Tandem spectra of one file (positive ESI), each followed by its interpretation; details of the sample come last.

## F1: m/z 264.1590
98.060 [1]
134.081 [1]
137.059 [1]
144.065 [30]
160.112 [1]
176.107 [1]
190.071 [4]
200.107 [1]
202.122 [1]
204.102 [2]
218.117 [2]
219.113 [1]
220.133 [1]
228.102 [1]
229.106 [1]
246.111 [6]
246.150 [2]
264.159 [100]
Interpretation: Composition C15H22NO3+; not identified further. Retention time: 1.1 min.
Fragment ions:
  m/z 134.081 C5H12NO3+
  m/z 144.065 C6H10NO3+
  m/z 202.122 C13H16NO+ (loss of C2H6O2)
  m/z 204.102 C12H14NO2+ (loss of C3H8O)
  m/z 218.117 C13H16NO2+ (loss of C2H6O)
  m/z 264.159 C15H22NO3+ precursor

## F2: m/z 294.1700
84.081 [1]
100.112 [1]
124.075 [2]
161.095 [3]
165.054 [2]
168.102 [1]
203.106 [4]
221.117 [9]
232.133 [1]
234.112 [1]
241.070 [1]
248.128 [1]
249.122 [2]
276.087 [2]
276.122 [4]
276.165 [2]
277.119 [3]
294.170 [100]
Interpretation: Composition C16H24NO4+; not identified further. Retention time: 1.2 min.
Fragment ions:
  m/z 84.081 C5H10N+
  m/z 100.112 C6H14N+
  m/z 124.075 C7H10NO+
  m/z 161.095 C11H13O+
  m/z 165.054 C9H9O3+
  m/z 168.102 C9H14NO2+
  m/z 203.106 C13H15O2+ (loss of C3H9NO2)
  m/z 221.117 C13H17O3+ (loss of C3H7NO)
  m/z 232.133 C14H18NO2+ (loss of C2H6O2)
  m/z 234.112 C13H16NO3+ (loss of C3H8O)
  m/z 248.128 C14H18NO3+ (loss of C2H6O)
  m/z 294.170 C16H24NO4+ precursor

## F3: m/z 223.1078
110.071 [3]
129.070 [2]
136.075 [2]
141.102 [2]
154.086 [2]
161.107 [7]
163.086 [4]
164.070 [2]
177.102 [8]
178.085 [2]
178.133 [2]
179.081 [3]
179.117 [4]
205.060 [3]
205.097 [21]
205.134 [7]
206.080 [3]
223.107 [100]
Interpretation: Composition C11H15N2O3+; not identified further. Retention time: 1.1 min.
Fragment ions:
  m/z 129.070 C10H9+ (loss of CH6N2O3)
  m/z 136.075 C8H10NO+ (loss of C3H5NO2)
  m/z 141.102 C7H13N2O+ (loss of C4H2O2)
  m/z 154.086 C8H12NO2+ (loss of C3H3NO)
  m/z 161.107 C10H13N2+ (loss of CH2O3)
  m/z 163.086 C9H11N2O+ (loss of C2H4O2)
  m/z 164.070 C9H10NO2+ (loss of C2H5NO)
  m/z 177.102 C10H13N2O+ (loss of CH2O2)
  m/z 178.085 C10H12NO2+ (loss of CH3NO)
  m/z 179.081 C9H11N2O2+ (loss of C2H4O)
  m/z 179.117 C10H15N2O+ (loss of CO2)
  m/z 205.097 C11H13N2O2+ (loss of H2O)
  m/z 223.107 C11H15N2O3+ precursor

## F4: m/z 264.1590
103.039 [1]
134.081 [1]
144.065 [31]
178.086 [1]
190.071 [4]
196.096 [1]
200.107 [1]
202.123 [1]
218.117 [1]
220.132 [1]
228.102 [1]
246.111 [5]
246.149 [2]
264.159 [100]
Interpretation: Composition C15H22NO3+; not identified further. Retention time: 1.2 min.
Fragment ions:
  m/z 144.065 C6H10NO3+
  m/z 218.117 C13H16NO2+ (loss of C2H6O)
  m/z 246.149 C15H20NO2+ (loss of H2O)
  m/z 264.159 C15H22NO3+ precursor

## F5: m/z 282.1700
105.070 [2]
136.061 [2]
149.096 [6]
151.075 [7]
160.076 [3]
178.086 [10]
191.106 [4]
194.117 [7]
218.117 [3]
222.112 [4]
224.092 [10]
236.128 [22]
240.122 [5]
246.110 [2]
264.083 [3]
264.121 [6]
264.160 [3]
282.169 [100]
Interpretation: Composition C15H24NO4+; not identified further. Retention time: 1.3 min.
Fragment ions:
  m/z 105.070 C8H9+
  m/z 149.096 C10H13O+
  m/z 151.075 C9H11O2+
  m/z 178.086 C10H12NO2+
  m/z 191.106 C12H15O2+ (loss of C3H9NO2)
  m/z 194.117 C11H16NO2+ (loss of C4H8O2)
  m/z 218.117 C13H16NO2+ (loss of C2H8O2)
  m/z 222.112 C12H16NO3+ (loss of C3H8O)
  m/z 224.092 C11H14NO4+ (loss of C4H10)
  m/z 236.128 C13H18NO3+ (loss of C2H6O)
  m/z 240.122 C12H18NO4+ (loss of C3H6)
  m/z 264.160 C15H22NO3+ (loss of H2O)
  m/z 282.169 C15H24NO4+ precursor

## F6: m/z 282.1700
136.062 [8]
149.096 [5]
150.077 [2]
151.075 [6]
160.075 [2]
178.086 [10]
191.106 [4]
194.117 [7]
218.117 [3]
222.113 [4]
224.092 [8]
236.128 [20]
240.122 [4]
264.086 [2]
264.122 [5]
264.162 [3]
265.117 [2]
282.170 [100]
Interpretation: Likely formula C15H23NO4 ([M+H]+, ion C15H24NO4+). Retention time: 1.1 min.
Fragment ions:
  m/z 149.096 C10H13O+
  m/z 151.075 C9H11O2+
  m/z 178.086 C10H12NO2+
  m/z 191.106 C12H15O2+ (loss of C3H9NO2)
  m/z 194.117 C11H16NO2+ (loss of C4H8O2)
  m/z 218.117 C13H16NO2+ (loss of C2H8O2)
  m/z 222.113 C12H16NO3+ (loss of C3H8O)
  m/z 224.092 C11H14NO4+ (loss of C4H10)
  m/z 236.128 C13H18NO3+ (loss of C2H6O)
  m/z 240.122 C12H18NO4+ (loss of C3H6)
  m/z 282.170 C15H24NO4+ precursor

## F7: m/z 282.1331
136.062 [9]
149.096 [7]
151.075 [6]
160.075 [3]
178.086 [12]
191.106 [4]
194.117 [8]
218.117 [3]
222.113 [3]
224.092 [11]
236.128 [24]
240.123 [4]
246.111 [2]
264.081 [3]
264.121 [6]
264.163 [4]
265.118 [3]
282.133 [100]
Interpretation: Likely formula C14H19NO5 ([M+H]+, ion C14H20NO5+). Likely class: Carboxylic acids and derivatives. Retention time: 1.2 min.
Possible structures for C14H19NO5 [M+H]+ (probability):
  CC(=O)C=CC=C(C)C1CNC(C(=O)O)C1CC(=O)O (in silico), p=0.22
  other, p=0.78
Fragment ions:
  m/z 149.096 C10H13O+
  m/z 151.075 C9H11O2+
  m/z 160.075 C10H10NO+
  m/z 178.086 C10H12NO2+
  m/z 191.106 C12H15O2+ (loss of C2H5NO3)
  m/z 194.117 C11H16NO2+ (loss of C3H4O3)
  m/z 218.117 C13H16NO2+ (loss of CH2O2 + H2O)
  m/z 222.113 C12H16NO3+ (loss of C2H4O2)
  m/z 224.092 C11H14NO4+ (loss of C3H6O)
  m/z 236.128 C13H18NO3+ (loss of CH2O2)
  m/z 240.123 C12H18NO4+ (loss of C2H2O)
  m/z 246.111 C14H16NO3+ (loss of 2 H2O)
  m/z 282.133 C14H20NO5+ precursor

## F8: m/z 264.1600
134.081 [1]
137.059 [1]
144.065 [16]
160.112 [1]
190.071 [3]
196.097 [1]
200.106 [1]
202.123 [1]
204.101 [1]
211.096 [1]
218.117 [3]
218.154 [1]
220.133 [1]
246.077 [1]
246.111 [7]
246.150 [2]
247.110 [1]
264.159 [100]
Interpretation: Composition C15H22NO3+; not identified further. Retention time: 1.1 min.
Fragment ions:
  m/z 134.081 C5H12NO3+
  m/z 137.059 C8H9O2+
  m/z 144.065 C6H10NO3+
  m/z 160.112 C11H14N+
  m/z 196.097 C10H14NO3+ (loss of C5H8)
  m/z 200.106 C13H14NO+ (loss of C2H8O2)
  m/z 202.123 C13H16NO+ (loss of C2H6O2)
  m/z 204.101 C12H14NO2+ (loss of C3H8O)
  m/z 218.117 C13H16NO2+ (loss of C2H6O)
  m/z 218.154 C14H20NO+ (loss of CH2O2)
  m/z 220.133 C13H18NO2+ (loss of C2H4O)
  m/z 264.159 C15H22NO3+ precursor

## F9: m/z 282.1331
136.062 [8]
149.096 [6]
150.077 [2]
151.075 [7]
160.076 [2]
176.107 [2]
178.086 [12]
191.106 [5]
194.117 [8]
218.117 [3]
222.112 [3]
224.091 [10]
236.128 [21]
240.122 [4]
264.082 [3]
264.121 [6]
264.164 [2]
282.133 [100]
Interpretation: Likely formula C14H19NO5 ([M+H]+, ion C14H20NO5+). Likely class: Carboxylic acids and derivatives. Retention time: 1.1 min.
Possible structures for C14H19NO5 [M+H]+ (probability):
  CC(=O)C=CC=C(C)C1CNC(C(=O)O)C1CC(=O)O (in silico), p=0.22
  other, p=0.78
Fragment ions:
  m/z 149.096 C10H13O+
  m/z 151.075 C9H11O2+
  m/z 160.076 C10H10NO+
  m/z 176.107 C11H14NO+
  m/z 178.086 C10H12NO2+
  m/z 191.106 C12H15O2+ (loss of C2H5NO3)
  m/z 194.117 C11H16NO2+ (loss of C3H4O3)
  m/z 218.117 C13H16NO2+ (loss of CH2O2 + H2O)
  m/z 222.112 C12H16NO3+ (loss of C2H4O2)
  m/z 224.091 C11H14NO4+ (loss of C3H6O)
  m/z 236.128 C13H18NO3+ (loss of CH2O2)
  m/z 240.122 C12H18NO4+ (loss of C2H2O)
  m/z 282.133 C14H20NO5+ precursor

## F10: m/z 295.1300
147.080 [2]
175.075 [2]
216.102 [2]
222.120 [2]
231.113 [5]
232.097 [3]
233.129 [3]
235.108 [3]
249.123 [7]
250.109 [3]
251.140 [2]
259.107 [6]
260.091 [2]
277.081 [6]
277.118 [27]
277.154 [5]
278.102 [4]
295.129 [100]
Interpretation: Composition C14H19N2O5+; not identified further. Retention time: 1.1 min.
Fragment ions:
  m/z 147.080 C10H11O+
  m/z 175.075 C11H11O2+
  m/z 216.102 C13H14NO2+ (loss of CH5NO3)
  m/z 231.113 C13H15N2O2+ (loss of CH2O2 + H2O)
  m/z 232.097 C13H14NO3+ (loss of CH5NO2)
  m/z 233.129 C13H17N2O2+ (loss of CH2O3)
  m/z 235.108 C12H15N2O3+ (loss of C2H4O2)
  m/z 249.123 C13H17N2O3+ (loss of CH2O2)
  m/z 259.107 C14H15N2O3+ (loss of 2 H2O)
  m/z 260.091 C14H14NO4+ (loss of H2O + NH3)
  m/z 277.118 C14H17N2O4+ (loss of H2O)
  m/z 278.102 C14H16NO5+ (loss of NH3)
  m/z 295.129 C14H19N2O5+ precursor

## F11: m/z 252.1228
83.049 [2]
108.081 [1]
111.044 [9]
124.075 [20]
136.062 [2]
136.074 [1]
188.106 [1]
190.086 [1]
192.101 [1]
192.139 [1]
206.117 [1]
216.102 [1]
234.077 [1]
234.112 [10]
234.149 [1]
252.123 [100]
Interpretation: Composition C13H18NO4+; not identified further. Retention time: 1.1 min.
Fragment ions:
  m/z 83.049 C5H7O+
  m/z 108.081 C7H10N+
  m/z 111.044 C6H7O2+
  m/z 124.075 C7H10NO+
  m/z 188.106 C12H14NO+ (loss of CH2O2 + H2O)
  m/z 192.101 C11H14NO2+ (loss of C2H4O2)
  m/z 206.117 C12H16NO2+ (loss of CH2O2)
  m/z 216.102 C13H14NO2+ (loss of 2 H2O)
  m/z 234.112 C13H16NO3+ (loss of H2O)
  m/z 252.123 C13H18NO4+ precursor

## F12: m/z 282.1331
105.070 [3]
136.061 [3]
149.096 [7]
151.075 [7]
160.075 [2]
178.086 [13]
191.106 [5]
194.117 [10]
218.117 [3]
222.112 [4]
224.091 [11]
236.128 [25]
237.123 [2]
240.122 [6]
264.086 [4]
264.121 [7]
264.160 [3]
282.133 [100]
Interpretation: Likely formula C14H19NO5 ([M+H]+, ion C14H20NO5+). Likely class: Carboxylic acids and derivatives. Retention time: 1.3 min.
Possible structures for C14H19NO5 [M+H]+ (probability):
  CC(=O)C=CC=C(C)C1CNC(C(=O)O)C1CC(=O)O (in silico), p=0.22
  other, p=0.78
Fragment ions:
  m/z 105.070 C8H9+
  m/z 149.096 C10H13O+
  m/z 151.075 C9H11O2+
  m/z 160.075 C10H10NO+
  m/z 178.086 C10H12NO2+
  m/z 191.106 C12H15O2+ (loss of C2H5NO3)
  m/z 194.117 C11H16NO2+ (loss of C3H4O3)
  m/z 218.117 C13H16NO2+ (loss of CH2O2 + H2O)
  m/z 222.112 C12H16NO3+ (loss of C2H4O2)
  m/z 224.091 C11H14NO4+ (loss of C3H6O)
  m/z 236.128 C13H18NO3+ (loss of CH2O2)
  m/z 240.122 C12H18NO4+ (loss of C2H2O)
  m/z 282.133 C14H20NO5+ precursor
